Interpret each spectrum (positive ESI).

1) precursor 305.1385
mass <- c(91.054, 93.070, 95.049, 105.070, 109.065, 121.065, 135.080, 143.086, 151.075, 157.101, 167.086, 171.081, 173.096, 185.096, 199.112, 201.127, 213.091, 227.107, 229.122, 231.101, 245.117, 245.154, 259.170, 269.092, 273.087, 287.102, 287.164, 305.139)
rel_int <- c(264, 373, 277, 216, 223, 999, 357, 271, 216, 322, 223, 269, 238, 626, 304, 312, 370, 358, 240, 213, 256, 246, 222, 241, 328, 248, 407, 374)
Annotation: Composition C17H21O5+; not identified further. Estimated probability 1.00. tR 7.4 min.
Assigned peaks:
- 91.054 C7H7+
- 93.070 C7H9+
- 95.049 C6H7O+
- 105.070 C8H9+
- 109.065 C7H9O+ (C10H12O4 lost)
- 121.065 C8H9O+ (C9H12O4 lost)
- 135.080 C9H11O+ (C8H10O4 lost)
- 143.086 C11H11+ (C6H10O5 lost)
- 151.075 C9H11O2+ (C8H10O3 lost)
- 157.101 C12H13+ (C5H8O5 lost)
- 167.086 C13H11+ (C4H10O5 lost)
- 171.081 C12H11O+ (C5H10O4 lost)
- 173.096 C12H13O+ (C5H8O4 lost)
- 185.096 C13H13O+ (C4H8O4 lost)
- 199.112 C14H15O+ (C3H6O4 lost)
- 201.127 C14H17O+ (C3H4O4 lost)
- 213.091 C14H13O2+ (C3H8O3 lost)
- 227.107 C15H15O2+ (C2H6O3 lost)
- 229.122 C15H17O2+ (C2H4O3 lost)
- 231.101 C14H15O3+ (C3H6O2 lost)
- 245.117 C15H17O3+ (C2H4O2 lost)
- 305.139 C17H21O5+ precursor

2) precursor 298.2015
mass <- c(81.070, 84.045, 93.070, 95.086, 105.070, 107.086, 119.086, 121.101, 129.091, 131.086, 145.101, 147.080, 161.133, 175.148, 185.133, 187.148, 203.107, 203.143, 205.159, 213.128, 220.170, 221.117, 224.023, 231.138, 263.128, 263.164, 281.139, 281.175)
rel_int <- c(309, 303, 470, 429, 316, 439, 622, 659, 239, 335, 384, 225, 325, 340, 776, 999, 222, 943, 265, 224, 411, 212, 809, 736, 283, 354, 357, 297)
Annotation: Composition C16H28NO4+; not identified further. Estimated probability 1.00. tR 7.4 min.
Assigned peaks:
- 81.070 C6H9+
- 93.070 C7H9+
- 95.086 C7H11+
- 105.070 C8H9+ (C8H19NO4 lost)
- 107.086 C8H11+ (C8H17NO4 lost)
- 119.086 C9H11+ (C7H17NO4 lost)
- 121.101 C9H13+ (C7H15NO4 lost)
- 129.091 C7H13O2+ (C9H15NO2 lost)
- 131.086 C10H11+ (C6H17NO4 lost)
- 145.101 C11H13+ (C5H15NO4 lost)
- 147.080 C10H11O+ (C6H17NO3 lost)
- 161.133 C12H17+ (C4H11NO4 lost)
- 175.148 C13H19+ (C3H9NO4 lost)
- 185.133 C14H17+ (C2H11NO4 lost)
- 187.148 C14H19+ (C2H9NO4 lost)
- 203.107 C13H15O2+ (C3H13NO2 lost)
- 203.143 C14H19O+ (C2H9NO3 lost)
- 205.159 C14H21O+ (C2H7NO3 lost)
- 213.128 C15H17O+ (CH11NO3 lost)
- 220.170 C14H22NO+ (C2H6O3 lost)
- 221.117 C13H17O3+ (C3H11NO lost)
- 231.138 C15H19O2+ (CH9NO2 lost)
- 263.164 C16H23O3+ (H2O + NH3 lost)
- 281.175 C16H25O4+ (NH3 lost)

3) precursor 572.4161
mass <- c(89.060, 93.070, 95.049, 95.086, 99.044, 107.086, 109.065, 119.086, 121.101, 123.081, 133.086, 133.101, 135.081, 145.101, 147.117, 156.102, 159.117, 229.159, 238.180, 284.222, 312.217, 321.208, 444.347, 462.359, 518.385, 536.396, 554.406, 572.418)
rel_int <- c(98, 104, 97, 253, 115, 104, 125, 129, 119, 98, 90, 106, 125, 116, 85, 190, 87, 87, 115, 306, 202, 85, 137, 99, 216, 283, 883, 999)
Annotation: C31H58NO8+; most likely C31H57NO8 as [M+H]+. No structure assigned. Estimated probability 0.79. tR 7.1 min.
Assigned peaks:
- 93.070 C7H9+
- 95.049 C6H7O+
- 95.086 C7H11+
- 99.044 C5H7O2+
- 107.086 C8H11+
- 109.065 C7H9O+
- 119.086 C9H11+
- 121.101 C9H13+
- 123.081 C8H11O+
- 133.101 C10H13+
- 135.081 C9H11O+
- 145.101 C11H13+
- 147.117 C11H15+
- 156.102 C8H14NO2+
- 159.117 C12H15+
- 229.159 C16H21O+
- 238.180 C14H24NO2+
- 284.222 C16H30NO3+
- 312.217 C17H30NO4+
- 444.347 C28H46NO3+ (C3H12O5 lost)
- 462.359 C28H48NO4+ (C3H10O4 lost)
- 518.385 C31H52NO5+ (3 H2O lost)
- 536.396 C31H54NO6+ (2 H2O lost)
- 554.406 C31H56NO7+ (H2O lost)
- 572.418 C31H58NO8+ precursor

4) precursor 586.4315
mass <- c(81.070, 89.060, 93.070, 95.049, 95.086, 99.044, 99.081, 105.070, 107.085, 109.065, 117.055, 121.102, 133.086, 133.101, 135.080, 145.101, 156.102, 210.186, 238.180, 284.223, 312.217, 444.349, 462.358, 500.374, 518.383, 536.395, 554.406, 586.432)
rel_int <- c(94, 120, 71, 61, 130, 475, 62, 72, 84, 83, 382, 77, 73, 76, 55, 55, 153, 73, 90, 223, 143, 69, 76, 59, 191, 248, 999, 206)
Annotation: C32H60NO8+; most likely C32H59NO8 as [M+H]+. No structure assigned. Estimated probability 0.95. tR 7.5 min.
Assigned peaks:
- 81.070 C6H9+
- 93.070 C7H9+
- 95.049 C6H7O+
- 95.086 C7H11+
- 99.044 C5H7O2+
- 99.081 C6H11O+
- 105.070 C8H9+
- 107.085 C8H11+
- 109.065 C7H9O+
- 117.055 C5H9O3+
- 121.102 C9H13+
- 133.101 C10H13+
- 135.080 C9H11O+
- 145.101 C11H13+
- 156.102 C8H14NO2+
- 210.186 C13H24NO+
- 238.180 C14H24NO2+
- 284.223 C16H30NO3+
- 312.217 C17H30NO4+
- 500.374 C31H50NO4+ (CH10O4 lost)
- 536.395 C31H54NO6+ (CH6O2 lost)
- 554.406 C31H56NO7+ (CH4O lost)
- 586.432 C32H60NO8+ precursor

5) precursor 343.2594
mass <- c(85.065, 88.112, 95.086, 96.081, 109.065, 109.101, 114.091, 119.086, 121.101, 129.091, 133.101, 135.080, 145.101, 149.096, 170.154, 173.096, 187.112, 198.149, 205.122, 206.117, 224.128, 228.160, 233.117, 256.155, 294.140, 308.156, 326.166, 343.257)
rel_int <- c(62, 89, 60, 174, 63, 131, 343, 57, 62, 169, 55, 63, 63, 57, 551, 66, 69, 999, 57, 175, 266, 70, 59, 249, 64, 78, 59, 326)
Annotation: C18H35N2O4+; most likely C18H34N2O4 as [M+H]+. No structure assigned. Estimated probability 0.95. tR 7.2 min.
Assigned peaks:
- 85.065 C5H9O+
- 88.112 C5H14N+
- 95.086 C7H11+
- 96.081 C6H10N+
- 109.065 C7H9O+
- 109.101 C8H13+
- 114.091 C6H12NO+
- 119.086 C9H11+
- 121.101 C9H13+
- 129.091 C7H13O2+
- 133.101 C10H13+
- 135.080 C9H11O+
- 145.101 C11H13+ (C7H22N2O4 lost)
- 149.096 C10H13O+ (C8H22N2O3 lost)
- 170.154 C10H20NO+ (C8H15NO3 lost)
- 173.096 C12H13O+ (C6H22N2O3 lost)
- 187.112 C13H15O+ (C5H20N2O3 lost)
- 198.149 C11H20NO2+ (C7H15NO2 lost)
- 228.160 C12H22NO3+ (C6H13NO lost)
- 256.155 C13H22NO4+ (C5H13N lost)
- 343.257 C18H35N2O4+ precursor

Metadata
Source given for the study: Ocean Environmental Samples
Mass spectrometer: Q Exactive
Method: Q Exactive
Dataset: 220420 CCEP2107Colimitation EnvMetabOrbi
Keywords: Ocean
Accession: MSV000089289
